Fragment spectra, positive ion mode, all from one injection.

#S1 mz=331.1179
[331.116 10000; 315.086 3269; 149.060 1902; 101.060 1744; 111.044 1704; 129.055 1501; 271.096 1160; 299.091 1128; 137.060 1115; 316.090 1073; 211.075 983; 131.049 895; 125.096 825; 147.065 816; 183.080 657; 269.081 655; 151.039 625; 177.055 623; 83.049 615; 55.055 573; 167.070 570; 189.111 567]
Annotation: Ion formula probably C18H19O6+. Confidence 0.81. Observed at 241 s.

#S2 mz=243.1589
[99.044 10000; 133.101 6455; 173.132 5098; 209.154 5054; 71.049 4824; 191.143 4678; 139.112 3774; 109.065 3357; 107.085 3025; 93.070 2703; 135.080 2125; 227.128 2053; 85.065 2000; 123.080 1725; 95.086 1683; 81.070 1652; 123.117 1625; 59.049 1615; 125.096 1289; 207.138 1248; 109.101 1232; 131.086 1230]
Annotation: Ion C13H23O4+, likely [M+H]+ of C13H22O4; structure open. Confidence 0.89. Observed at 245 s.

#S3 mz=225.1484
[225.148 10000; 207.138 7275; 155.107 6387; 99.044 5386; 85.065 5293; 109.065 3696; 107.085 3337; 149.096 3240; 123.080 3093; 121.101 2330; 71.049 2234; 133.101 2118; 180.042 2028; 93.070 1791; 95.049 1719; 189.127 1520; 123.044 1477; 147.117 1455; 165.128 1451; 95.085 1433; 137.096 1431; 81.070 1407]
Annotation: Ion formula C13H21O3+; adduct and structure open. Confidence 1.00. Observed at 245 s.

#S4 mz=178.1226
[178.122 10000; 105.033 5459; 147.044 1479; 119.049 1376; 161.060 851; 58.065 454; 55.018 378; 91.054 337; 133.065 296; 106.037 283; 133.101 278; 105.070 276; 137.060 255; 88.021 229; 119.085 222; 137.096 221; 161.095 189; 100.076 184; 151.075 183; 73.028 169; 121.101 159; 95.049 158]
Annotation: Ion formula C11H16NO+; adduct and structure open. Confidence 1.00. Observed at 248 s.

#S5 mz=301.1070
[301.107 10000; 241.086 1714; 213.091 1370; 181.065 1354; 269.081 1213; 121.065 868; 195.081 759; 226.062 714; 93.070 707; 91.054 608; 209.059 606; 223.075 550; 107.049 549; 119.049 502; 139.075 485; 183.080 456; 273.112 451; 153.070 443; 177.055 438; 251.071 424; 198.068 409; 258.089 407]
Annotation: Ion C17H17O5+, likely [M+H]+ of C17H16O5; structure open. Confidence 0.96. Observed at 249 s.

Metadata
Source given for the study: built environment
Instrument: Q Exactive
Preparation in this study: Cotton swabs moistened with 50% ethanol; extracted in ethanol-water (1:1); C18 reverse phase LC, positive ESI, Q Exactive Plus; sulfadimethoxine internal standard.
Run details: extract: 50% ethanol; surface location: dining_area_table; material: wood surface swab; setting: research building; method: C18 positive ESI Q Exactive Plus
Data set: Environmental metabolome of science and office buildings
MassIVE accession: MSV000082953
